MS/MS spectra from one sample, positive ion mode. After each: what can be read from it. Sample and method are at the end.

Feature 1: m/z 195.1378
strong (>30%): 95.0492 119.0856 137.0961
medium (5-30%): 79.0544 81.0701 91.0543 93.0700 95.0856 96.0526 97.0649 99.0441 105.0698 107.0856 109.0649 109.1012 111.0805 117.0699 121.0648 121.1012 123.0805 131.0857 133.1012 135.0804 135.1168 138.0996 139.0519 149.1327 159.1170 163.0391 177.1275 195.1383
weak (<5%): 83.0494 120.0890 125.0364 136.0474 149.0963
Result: Peaks explained: 137.0961 C9H13O+, 119.0856 C9H11+, 95.0492 C6H7O+. Ion formula C12H19O2+; adduct and structure open. RT 7.1 min.

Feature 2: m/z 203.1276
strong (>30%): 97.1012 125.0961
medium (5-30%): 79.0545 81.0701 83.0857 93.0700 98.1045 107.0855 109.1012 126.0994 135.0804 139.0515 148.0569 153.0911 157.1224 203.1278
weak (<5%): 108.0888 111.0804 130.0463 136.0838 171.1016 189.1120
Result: Peaks explained: 125.0961 C8H13O+, 97.1012 C7H13+. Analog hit: Azelaic acid | O=C(O)CCCCCCCC(=O)O | [M+H]+ | delta +14.0157 | +CH2. Likely C10H18O4, observed as [M+H]+. Suggests one more CH2 (methylated form or homolog). The formula is firmer than the structure. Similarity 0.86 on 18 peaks. RT 7.1 min.

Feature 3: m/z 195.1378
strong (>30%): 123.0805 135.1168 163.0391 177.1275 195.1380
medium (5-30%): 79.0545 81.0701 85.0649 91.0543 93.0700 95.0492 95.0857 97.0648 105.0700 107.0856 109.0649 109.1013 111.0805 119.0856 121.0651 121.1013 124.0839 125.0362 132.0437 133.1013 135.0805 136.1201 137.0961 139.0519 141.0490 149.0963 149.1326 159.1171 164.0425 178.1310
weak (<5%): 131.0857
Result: Peaks explained: 135.1168 C10H15+, 123.0805 C8H11O+. Ion formula C12H19O2+; adduct and structure open. RT 7.0 min.

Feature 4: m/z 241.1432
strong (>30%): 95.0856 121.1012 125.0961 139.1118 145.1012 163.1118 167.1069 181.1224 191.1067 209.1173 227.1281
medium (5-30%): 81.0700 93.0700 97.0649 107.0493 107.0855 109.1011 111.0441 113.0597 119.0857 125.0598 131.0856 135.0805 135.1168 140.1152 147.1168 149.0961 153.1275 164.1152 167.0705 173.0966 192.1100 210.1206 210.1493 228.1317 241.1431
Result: Assigned ions: 227.1281 C12H19O4+, 139.1118 C9H15O+. Ion formula C13H21O4+; adduct and structure open. RT 7.1 min.

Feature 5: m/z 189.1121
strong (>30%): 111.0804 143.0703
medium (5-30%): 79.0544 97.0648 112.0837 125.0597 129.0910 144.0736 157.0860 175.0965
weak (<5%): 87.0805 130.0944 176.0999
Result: Assigned ions: 175.0965 C8H15O4+, 143.0703 C7H11O3+, 129.0910 C7H13O2+, 125.0597 C7H9O2+, 111.0804 C7H11O+, 97.0648 C6H9O+. Likely formula C9H16O4 ([M+H]+, ion C9H17O4+). RT 7.1 min.

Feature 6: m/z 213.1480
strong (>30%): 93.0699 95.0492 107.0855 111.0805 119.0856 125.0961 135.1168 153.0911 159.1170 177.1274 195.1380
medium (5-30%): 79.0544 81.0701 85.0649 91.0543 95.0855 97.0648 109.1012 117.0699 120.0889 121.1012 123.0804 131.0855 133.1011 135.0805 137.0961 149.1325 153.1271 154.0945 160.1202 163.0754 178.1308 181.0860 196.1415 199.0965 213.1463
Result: Peaks explained: 153.0911 C9H13O2+, 119.0856 C9H11+. Ion formula C12H21O3+; adduct and structure open. RT 7.1 min.

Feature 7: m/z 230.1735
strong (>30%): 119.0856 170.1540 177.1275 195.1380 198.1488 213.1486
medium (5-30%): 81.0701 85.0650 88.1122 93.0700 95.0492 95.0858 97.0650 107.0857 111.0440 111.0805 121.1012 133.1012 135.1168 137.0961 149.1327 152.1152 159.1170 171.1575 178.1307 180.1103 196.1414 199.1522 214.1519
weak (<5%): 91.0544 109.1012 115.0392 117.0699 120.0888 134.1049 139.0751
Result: Ion formula C12H24NO3+; adduct and structure open. RT 7.1 min.

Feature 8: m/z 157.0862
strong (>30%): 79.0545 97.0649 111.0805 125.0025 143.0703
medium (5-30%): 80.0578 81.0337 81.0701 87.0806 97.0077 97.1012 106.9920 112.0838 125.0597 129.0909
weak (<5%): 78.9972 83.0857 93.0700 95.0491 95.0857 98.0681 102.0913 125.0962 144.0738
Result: Ion formula C8H13O3+; adduct and structure open. Possibly formed in the source. RT 7.0 min.

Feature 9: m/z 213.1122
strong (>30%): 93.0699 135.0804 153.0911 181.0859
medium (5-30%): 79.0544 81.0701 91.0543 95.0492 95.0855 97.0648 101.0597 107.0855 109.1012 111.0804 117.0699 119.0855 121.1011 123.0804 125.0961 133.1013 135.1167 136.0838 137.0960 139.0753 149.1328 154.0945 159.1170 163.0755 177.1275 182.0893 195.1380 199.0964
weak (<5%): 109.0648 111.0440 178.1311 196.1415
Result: Fragment formulas: 181.0859 C10H13O3+, 153.0911 C9H13O2+, 135.0804 C9H11O+. Ion formula C11H17O4+; adduct and structure open. RT 7.0 min.

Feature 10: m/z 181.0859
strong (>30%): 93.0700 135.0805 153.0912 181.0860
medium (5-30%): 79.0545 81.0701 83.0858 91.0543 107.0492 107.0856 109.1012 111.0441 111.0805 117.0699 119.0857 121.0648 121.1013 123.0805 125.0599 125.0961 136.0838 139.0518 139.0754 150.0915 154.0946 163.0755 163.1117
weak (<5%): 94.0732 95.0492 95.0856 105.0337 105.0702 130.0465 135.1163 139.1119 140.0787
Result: Ion formula C10H13O3+; adduct and structure open. RT 7.0 min.

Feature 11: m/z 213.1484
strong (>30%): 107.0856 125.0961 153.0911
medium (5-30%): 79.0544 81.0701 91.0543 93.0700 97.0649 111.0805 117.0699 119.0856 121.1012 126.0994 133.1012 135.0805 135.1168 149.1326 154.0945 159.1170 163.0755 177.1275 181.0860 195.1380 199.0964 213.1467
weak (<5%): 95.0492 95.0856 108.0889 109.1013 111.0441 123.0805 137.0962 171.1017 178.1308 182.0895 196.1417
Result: Assigned ions: 153.0911 C9H13O2+, 125.0961 C8H13O+, 107.0856 C8H11+. Ion formula C12H21O3+; adduct and structure open. RT 7.2 min.

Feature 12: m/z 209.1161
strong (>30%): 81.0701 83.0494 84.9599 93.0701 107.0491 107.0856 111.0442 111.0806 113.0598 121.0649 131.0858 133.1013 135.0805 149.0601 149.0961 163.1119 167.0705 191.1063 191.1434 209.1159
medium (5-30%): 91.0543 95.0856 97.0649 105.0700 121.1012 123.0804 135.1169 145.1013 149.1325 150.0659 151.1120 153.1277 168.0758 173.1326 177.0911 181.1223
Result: Ion formula probably C12H17O3+. RT 7.2 min.

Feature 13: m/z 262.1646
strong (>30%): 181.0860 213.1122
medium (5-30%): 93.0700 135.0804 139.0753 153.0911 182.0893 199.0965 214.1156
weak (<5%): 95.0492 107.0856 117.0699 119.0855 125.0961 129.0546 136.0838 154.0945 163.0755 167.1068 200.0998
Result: Fragment formulas: 213.1122 C11H17O4+, 181.0860 C10H13O3+. Likely formula C12H20O5 ([M+NH4]+, ion C12H24NO5+). RT 7.0 min.

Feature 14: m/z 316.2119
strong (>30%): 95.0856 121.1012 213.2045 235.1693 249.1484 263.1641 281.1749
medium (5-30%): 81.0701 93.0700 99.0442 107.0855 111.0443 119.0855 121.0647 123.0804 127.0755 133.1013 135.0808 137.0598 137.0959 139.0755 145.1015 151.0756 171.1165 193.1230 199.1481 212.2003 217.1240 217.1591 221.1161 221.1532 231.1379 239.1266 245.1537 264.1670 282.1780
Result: Assigned ions: 281.1749 C16H25O4+, 263.1641 C16H23O3+, 235.1693 C15H23O2+. Likely formula C16H26O5 ([M+NH4]+, ion C16H30NO5+). RT 7.1 min.

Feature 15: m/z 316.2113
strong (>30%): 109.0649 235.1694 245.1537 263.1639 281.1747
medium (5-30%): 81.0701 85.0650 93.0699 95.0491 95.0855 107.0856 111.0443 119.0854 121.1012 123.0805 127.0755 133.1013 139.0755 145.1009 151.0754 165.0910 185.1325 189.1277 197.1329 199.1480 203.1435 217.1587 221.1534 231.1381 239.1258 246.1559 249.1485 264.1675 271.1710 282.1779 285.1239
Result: Fragment formulas: 263.1639 C16H23O3+, 245.1537 C16H21O2+, 109.0649 C7H9O+. Likely formula C16H26O5 ([M+NH4]+, ion C16H30NO5+). RT 7.0 min.

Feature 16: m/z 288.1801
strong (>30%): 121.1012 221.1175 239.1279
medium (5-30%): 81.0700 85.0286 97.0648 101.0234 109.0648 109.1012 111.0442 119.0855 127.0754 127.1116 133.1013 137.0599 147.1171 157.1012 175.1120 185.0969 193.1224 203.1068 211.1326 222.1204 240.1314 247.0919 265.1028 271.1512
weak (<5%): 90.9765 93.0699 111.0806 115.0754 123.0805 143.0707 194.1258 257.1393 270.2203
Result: Fragments: 239.1279 C13H19O4+, 221.1175 C13H17O3+, 203.1068 C13H15O2+, 193.1224 C12H17O2+, 175.1120 C12H15O+, 121.1012 C9H13+. Likely formula C14H22O5 ([M+NH4]+, ion C14H26NO5+). RT 7.1 min.

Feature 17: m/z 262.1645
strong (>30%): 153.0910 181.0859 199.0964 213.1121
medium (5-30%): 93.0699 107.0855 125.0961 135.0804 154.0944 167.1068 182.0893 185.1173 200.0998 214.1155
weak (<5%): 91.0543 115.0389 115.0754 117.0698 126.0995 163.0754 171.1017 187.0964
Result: Assigned ions: 181.0859 C10H13O3+, 153.0910 C9H13O2+. Likely formula C12H20O5 ([M+NH4]+, ion C12H24NO5+). RT 7.2 min.
Chance of each structure for C12H20O5 [M+NH4]+: 0.42 dimethyl 4-oxodecanedioate, COC(=O)CCCCCC(=O)CCC(=O)OC | 0.04 dimethyl 5-oxodecanedioate, COC(=O)CCCCC(=O)CCCC(=O)OC | 0.54 none of these

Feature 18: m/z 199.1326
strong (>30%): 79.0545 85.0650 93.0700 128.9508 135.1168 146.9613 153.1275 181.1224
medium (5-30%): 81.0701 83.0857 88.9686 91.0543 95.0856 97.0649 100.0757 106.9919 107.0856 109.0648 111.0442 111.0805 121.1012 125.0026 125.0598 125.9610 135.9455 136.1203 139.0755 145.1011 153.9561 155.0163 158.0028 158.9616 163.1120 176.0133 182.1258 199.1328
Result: Main product ions: 181.1224 C11H17O2+, 135.1168 C10H15+, 85.0650 C5H9O+. Ion formula C11H19O3+; adduct and structure open. RT 7.1 min.

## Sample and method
Source given for the study: environmental samples
Instrument: Q Exactive
Preparation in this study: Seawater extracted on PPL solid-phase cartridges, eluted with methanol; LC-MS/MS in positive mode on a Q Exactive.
Extract: PPL solid-phase extraction
Material: seawater dissolved organic matter
Method: positive mode
Project: Marine DOM Hawaii K-Bay Survey
Keywords: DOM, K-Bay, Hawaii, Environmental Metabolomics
